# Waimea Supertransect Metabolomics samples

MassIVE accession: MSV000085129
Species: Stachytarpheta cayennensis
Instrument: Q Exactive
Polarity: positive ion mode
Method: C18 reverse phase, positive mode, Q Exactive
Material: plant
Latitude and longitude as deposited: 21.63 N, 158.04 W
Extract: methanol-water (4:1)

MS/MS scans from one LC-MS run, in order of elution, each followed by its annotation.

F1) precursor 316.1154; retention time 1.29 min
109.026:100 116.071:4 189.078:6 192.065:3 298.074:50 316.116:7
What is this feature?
Composition C15H19NNaO5+; not identified further. This ion alone may not settle the call.
Peaks: 316.116 = precursor; 116.071 = C5H10NO2+; 109.026 = C4H6NaO2+

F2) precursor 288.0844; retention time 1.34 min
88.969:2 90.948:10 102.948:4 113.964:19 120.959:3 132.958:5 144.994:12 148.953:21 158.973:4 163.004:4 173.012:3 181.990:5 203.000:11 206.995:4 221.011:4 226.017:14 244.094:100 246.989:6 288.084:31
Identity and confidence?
Composition C13H15NNaO5+; not identified further. This ion alone may not settle the call.
Peaks: 288.084 = precursor; 244.094 = C12H15NNaO3+ (loss of CO2)

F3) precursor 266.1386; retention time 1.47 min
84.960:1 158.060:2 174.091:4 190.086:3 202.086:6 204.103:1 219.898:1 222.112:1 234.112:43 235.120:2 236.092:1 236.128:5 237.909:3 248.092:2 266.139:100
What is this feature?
Composition C14H20NO4+; not identified further.
Candidates for C14H19NO4 [M+H]+, with the chance of each: COC(=O)C=Cc1ccc(N(CCO)CCO)cc1 (18%); other (82%)
Peaks: 266.139 = precursor; 236.128 = C13H18NO3+ (loss of CH2O); 234.112 = C13H16NO3+ (loss of CH4O); 202.086 = C12H12NO2+ (loss of C2H8O2); 190.086 = C11H12NO2+ (loss of C3H8O2); 174.091 = C11H12NO+ (loss of C3H8O3)

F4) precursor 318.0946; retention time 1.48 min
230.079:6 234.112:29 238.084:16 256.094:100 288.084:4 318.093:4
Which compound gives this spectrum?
Composition C14H17NNaO6+; not identified further. This ion alone may not settle the call.
Peaks: 318.093 = precursor; 256.094 = C13H15NNaO3+ (loss of CH2O3); 238.084 = C13H13NNaO2+ (loss of CH4O4); 234.112 = C13H16NO3+ (loss of CHNaO3); 230.079 = C11H13NNaO3+ (loss of C3H4O3)

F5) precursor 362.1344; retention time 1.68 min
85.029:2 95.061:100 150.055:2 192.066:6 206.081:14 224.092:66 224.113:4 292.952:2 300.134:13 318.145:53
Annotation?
Formula only (level 4): C17H19N3O6, [M+H]+.
Peaks: 318.145 = C16H20N3O4+ (loss of CO2); 300.134 = C16H18N3O3+ (loss of CH2O3); 224.092 = C11H14NO4+ (loss of C6H6N2O2); 206.081 = C11H12NO3+ (loss of C6H8N2O3); 192.066 = C10H10NO3+ (loss of C7H10N2O3); 95.061 = C5H7N2+

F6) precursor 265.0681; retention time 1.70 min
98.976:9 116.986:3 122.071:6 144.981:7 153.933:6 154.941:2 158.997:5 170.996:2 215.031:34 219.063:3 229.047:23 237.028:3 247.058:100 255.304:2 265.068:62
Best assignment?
Ion C11H14NaO6+, likely [M+Na]+ of C11H14O6; structure open.
Candidates for C11H14O6 [M+Na]+, with the chance of each: COC(=O)C1=COC(O)C2C(C)=CC(O)C12O (11%); COC(=O)C1=COC(O)C2C1C=CC2(O)CO (6%); COC(=O)C1=COC(O)=C2C(C)(O)CCC12O (4%); COC(=O)C1=COC(O)C2C(CO)=CCC12O (in silico) (4%); other (75%)
Peaks: 265.068 = precursor; 247.058 = C11H12NaO5+ (loss of H2O)

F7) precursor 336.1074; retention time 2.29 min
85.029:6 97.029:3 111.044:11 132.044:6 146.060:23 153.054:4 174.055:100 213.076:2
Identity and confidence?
Ion formula probably C16H18NO7+.
Peaks: 174.055 = C10H8NO2+ (loss of C6H10O5); 146.060 = C9H8NO+ (loss of C7H10O6); 132.044 = C8H6NO+; 111.044 = C6H7O2+; 85.029 = C4H5O2+

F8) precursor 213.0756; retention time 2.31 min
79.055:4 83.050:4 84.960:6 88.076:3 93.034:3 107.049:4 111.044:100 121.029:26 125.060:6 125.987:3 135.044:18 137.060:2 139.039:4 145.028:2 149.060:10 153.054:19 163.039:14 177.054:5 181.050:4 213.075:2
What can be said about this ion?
Composition C10H13O5+; not identified further.
Peaks: 213.075 = precursor; 177.054 = C10H9O3+ (loss of 2 H2O); 163.039 = C9H7O3+ (loss of CH6O2); 153.054 = C8H9O3+ (loss of C2H4O2); 149.060 = C9H9O2+ (loss of CH2O2 + H2O); 135.044 = C8H7O2+ (loss of C2H6O3); 125.060 = C7H9O2+ (loss of C3H4O3); 121.029 = C7H5O2+ (loss of C3H8O3); 111.044 = C6H7O2+ (loss of C4H6O3); 107.049 = C7H7O+ (loss of C3H6O4)

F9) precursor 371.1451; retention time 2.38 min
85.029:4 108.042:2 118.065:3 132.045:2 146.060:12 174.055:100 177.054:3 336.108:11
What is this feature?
Ion C16H23N2O8+, likely [M+NH4]+ of C16H19NO8; structure open.
Candidates for C16H19NO8 [M+NH4]+, with the chance of each: O=C(O)Cc1cn(OC2OC(CO)C(O)C(O)C2O)c2ccccc12 (13%); 2-oxindole-3-acetyl-glucose, O=C(CC1C(=O)Nc2ccccc21)OC1OC(CO)C(O)C(O)C1O (4%); other (83%)
Peaks: 336.108 = C16H18NO7+ (loss of H2O + NH3); 174.055 = C10H8NO2+ (loss of C6H15NO6); 146.060 = C9H8NO+; 85.029 = C4H5O2+

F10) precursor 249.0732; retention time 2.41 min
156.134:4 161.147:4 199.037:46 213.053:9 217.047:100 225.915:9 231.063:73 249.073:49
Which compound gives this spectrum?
Ion C11H14NaO5+, likely [M+Na]+ of C11H14O5; structure open. Class: Prenol lipids.
Candidates for C11H14O5 [M+Na]+, with the chance of each: Genipin, COC(=O)C1=COC(O)C2C(CO)=CCC12 (37%); other (63%)
Peaks: 249.073 = precursor; 231.063 = C11H12NaO4+ (loss of H2O); 217.047 = C10H10NaO4+ (loss of CH4O)

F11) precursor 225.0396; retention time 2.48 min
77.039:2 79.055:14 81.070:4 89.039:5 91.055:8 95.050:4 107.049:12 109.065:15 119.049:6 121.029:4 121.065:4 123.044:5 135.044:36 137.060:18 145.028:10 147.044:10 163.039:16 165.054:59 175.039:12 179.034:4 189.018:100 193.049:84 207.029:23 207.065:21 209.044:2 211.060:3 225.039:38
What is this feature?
Composition C10H9O6+; not identified further. Possibly formed in the source.
Peaks: 225.039 = precursor; 207.029 = C10H7O5+ (loss of H2O); 179.034 = C9H7O4+ (loss of CH2O2); 163.039 = C9H7O3+ (loss of CH2O3); 147.044 = C9H7O2+ (loss of CH2O4); 145.028 = C9H5O2+ (loss of CH4O4); 137.060 = C8H9O2+ (loss of C2O4); 135.044 = C8H7O2+ (loss of C2H2O4); 123.044 = C7H7O2+ (loss of C3H2O4); 119.049 = C8H7O+ (loss of C2H2O5); 109.065 = C7H9O+ (loss of C3O5); 107.049 = C7H7O+ (loss of C3H2O5); 95.050 = C6H7O+ (loss of C4H2O5); 91.055 = C7H7+ (loss of C3H2O6); 89.039 = C7H5+ (loss of C3H4O6); 79.055 = C6H7+ (loss of C4H2O6)

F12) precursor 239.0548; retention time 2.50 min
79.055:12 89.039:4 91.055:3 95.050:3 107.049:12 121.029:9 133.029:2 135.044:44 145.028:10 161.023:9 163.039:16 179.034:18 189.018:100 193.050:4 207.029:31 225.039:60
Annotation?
Ion C11H11O6+, likely [M+H]+ of C11H10O6; structure open.
Candidates for C11H10O6 [M+H]+, with the chance of each: COC(=O)C1=CC2C(=O)OC1C1OC(=O)CC21 (26%); COC(=O)C1=CC2OC(=O)C1C1CC(=O)OC21 (7%); COC12OC3C4OC(=O)C1C4C1C3OC(=O)C12 (7%); other (60%)
Peaks: 225.039 = C10H9O6+ (loss of CH2); 207.029 = C10H7O5+ (loss of CH4O); 193.050 = C10H9O4+ (loss of CH2O2); 179.034 = C9H7O4+ (loss of C2H4O2); 163.039 = C9H7O3+ (loss of C2H4O3); 161.023 = C9H5O3+ (loss of C2H6O3); 145.028 = C9H5O2+ (loss of C2H6O4); 135.044 = C8H7O2+ (loss of C3H4O4); 121.029 = C7H5O2+ (loss of C4H6O4); 107.049 = C7H7O+ (loss of C4H4O5); 89.039 = C7H5+ (loss of C4H6O6); 79.055 = C6H7+ (loss of C5H4O6)

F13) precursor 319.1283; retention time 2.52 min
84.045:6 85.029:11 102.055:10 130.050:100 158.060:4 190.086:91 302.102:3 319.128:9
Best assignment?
Ion C16H19N2O5+, likely [M+H]+ of C16H18N2O5; structure open.
Peaks: 319.128 = precursor; 190.086 = C11H12NO2+ (loss of C5H7NO3); 130.050 = C5H8NO3+ (loss of C11H11NO2); 102.055 = C4H8NO2+; 85.029 = C4H5O2+; 84.045 = C4H6NO+

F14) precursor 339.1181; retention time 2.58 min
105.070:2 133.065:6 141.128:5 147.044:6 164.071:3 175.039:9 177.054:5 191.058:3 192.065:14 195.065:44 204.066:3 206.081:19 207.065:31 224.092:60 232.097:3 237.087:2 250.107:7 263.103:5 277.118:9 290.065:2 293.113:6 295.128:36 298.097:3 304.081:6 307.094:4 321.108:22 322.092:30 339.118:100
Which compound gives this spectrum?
Composition C15H19N2O7+; not identified further. Class: Carboxylic acids and derivatives.
Peaks: 339.118 = precursor; 322.092 = C15H16NO7+ (loss of NH3); 307.094 = C14H15N2O6+ (loss of CH4O); 304.081 = C15H14NO6+ (loss of H2O + NH3); 295.128 = C14H19N2O5+ (loss of CO2); 293.113 = C14H17N2O5+ (loss of CH2O2); 263.103 = C13H15N2O4+ (loss of C2H4O3); 250.107 = C13H16NO4+ (loss of C2H3NO3); 232.097 = C13H14NO3+ (loss of C2H5NO4); 224.092 = C11H14NO4+ (loss of C4H5NO3); 207.065 = C11H11O4+ (loss of C4H8N2O3); 206.081 = C11H12NO3+ (loss of C4H7NO4); 204.066 = C11H10NO3+ (loss of C4H9NO4); 195.065 = C10H11O4+ (loss of C5H8N2O3); 192.065 = C10H10NO3+ (loss of C5H9NO4); 177.054 = C10H9O3+ (loss of C5H10N2O4); 175.039 = C10H7O3+ (loss of C5H12N2O4); 164.071 = C9H10NO2+ (loss of C6H9NO5); 147.044 = C9H7O2+ (loss of C6H12N2O5); 133.065 = C9H9O+; 105.070 = C8H9+

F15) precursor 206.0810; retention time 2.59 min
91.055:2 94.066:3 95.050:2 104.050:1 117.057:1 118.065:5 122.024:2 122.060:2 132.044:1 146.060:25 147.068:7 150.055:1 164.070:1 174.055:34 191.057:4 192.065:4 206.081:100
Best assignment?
Composition C11H12NO3+; not identified further. Co-elutes with F14, which gives this ion as a fragment: possibly formed in the source.
Peaks: 206.081 = precursor; 192.065 = C10H10NO3+ (loss of CH2); 191.057 = C10H9NO3+•; 174.055 = C10H8NO2+ (loss of CH4O); 150.055 = C8H8NO2+ (loss of C3H4O); 147.068 = C9H9NO+•; 146.060 = C9H8NO+ (loss of C2H4O2); 122.060 = C7H8NO+ (loss of C4H4O2); 122.024 = C6H4NO2+ (loss of C5H8O); 118.065 = C8H8N+ (loss of C3H4O3); 95.050 = C6H7O+ (loss of C5H5NO2); 94.066 = C6H8N+ (loss of C5H4O3); 91.055 = C7H7+ (loss of C4H5NO3)

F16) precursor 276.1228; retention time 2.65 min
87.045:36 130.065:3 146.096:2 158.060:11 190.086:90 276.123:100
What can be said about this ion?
Composition C15H18NO4+; not identified further.
Peaks: 276.123 = precursor; 190.086 = C11H12NO2+ (loss of C4H6O2); 158.060 = C10H8NO+ (loss of C5H10O3); 87.045 = C4H7O2+ (loss of C11H11NO2)

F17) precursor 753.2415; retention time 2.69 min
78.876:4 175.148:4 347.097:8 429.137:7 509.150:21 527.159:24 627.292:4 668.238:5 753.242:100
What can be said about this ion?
Ion C29H46NaO21+, likely [M+Na]+ of C29H46O21; structure open.
Peaks: 753.242 = precursor; 527.159 = C18H32NaO16+; 429.137 = C17H26NaO11+; 347.097 = C12H20NaO10+; 175.148 = C13H19+

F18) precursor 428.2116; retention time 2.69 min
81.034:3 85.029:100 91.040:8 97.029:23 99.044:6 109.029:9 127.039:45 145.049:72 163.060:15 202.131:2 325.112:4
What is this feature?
Ion C17H34NO11+, likely [M+NH4]+ of C17H30O11; structure open. Class: Fatty Acyls.
Candidates for C17H30O11 [M+NH4]+, with the chance of each: CC(C)=CCOC1OC(COC2OC(CO)C(O)C(O)C2O)C(O)C(O)C1O (35%); Lentztrehalose B, CC(C)=CCOC1C(CO)OC(OC2OC(CO)C(O)C(O)C2O)C(O)C1O (3%); other (62%)
Peaks: 163.060 = C6H11O5+; 145.049 = C6H9O4+; 127.039 = C6H7O3+; 109.029 = C6H5O2+; 99.044 = C5H7O2+; 97.029 = C5H5O2+; 91.040 = C3H7O3+; 85.029 = C4H5O2+

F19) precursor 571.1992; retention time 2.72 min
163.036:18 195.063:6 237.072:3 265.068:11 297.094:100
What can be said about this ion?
Composition C24H36NaO14+; not identified further.
Peaks: 297.094 = C12H18NaO7+; 195.063 = C8H12NaO4+; 163.036 = C7H8NaO3+

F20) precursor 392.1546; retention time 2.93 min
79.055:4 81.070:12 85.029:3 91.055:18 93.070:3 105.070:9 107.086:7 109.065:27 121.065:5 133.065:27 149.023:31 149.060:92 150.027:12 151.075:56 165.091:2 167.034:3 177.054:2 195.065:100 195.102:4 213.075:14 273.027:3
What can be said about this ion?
Ion C16H26NO10+, likely [M+NH4]+ of C16H22O10; structure open. Class: Prenol lipids.
Candidates for C16H22O10 [M+NH4]+, with the chance of each: O=C(O)C1=COC(OC2OC(CO)C(O)C(O)C2O)C2C1=CCC2CO (46%); Gardoside, C=C1C(O)CC2C(C(=O)O)=COC(OC3OC(CO)C(O)C(O)C3O)C12 (6%); other (48%)
Peaks: 195.065 = C10H11O4+ (loss of C6H15NO6); 151.075 = C9H11O2+; 149.060 = C9H9O2+; 149.023 = C8H5O3+; 133.065 = C9H9O+; 121.065 = C8H9O+; 109.065 = C7H9O+; 107.086 = C8H11+; 105.070 = C8H9+; 91.055 = C7H7+; 81.070 = C6H9+

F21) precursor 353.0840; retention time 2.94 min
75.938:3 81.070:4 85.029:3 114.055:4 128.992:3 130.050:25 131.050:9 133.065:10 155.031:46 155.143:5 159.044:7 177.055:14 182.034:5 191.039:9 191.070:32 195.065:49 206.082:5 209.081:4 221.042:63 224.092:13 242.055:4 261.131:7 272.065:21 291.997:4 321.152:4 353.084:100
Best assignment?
Ion C14H18NaO9+, likely [M+Na]+ of C14H18O9; structure open.
Peaks: 353.084 = precursor; 221.042 = C9H10NaO5+ (loss of C5H8O4); 209.081 = C11H13O4+ (loss of C3H5NaO5); 195.065 = C10H11O4+ (loss of C4H7NaO5); 191.070 = C11H11O3+ (loss of C3H7NaO6); 177.055 = C10H9O3+ (loss of C4H9NaO6); 159.044 = C10H7O2+ (loss of C4H11NaO7); 155.031 = C5H8NaO4+ (loss of C9H10O5); 133.065 = C9H9O+; 131.050 = C9H7O+; 85.029 = C4H5O2+; 81.070 = C6H9+

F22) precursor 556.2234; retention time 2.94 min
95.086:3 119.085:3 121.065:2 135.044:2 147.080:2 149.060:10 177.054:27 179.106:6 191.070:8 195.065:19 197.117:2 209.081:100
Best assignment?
Ion C22H38NO15+, likely [M+NH4]+ of C22H34O15; structure open. Class: Prenol lipids.
Peaks: 209.081 = C11H13O4+; 195.065 = C10H11O4+; 191.070 = C11H11O3+; 179.106 = C11H15O2+; 177.054 = C10H9O3+; 149.060 = C9H9O2+
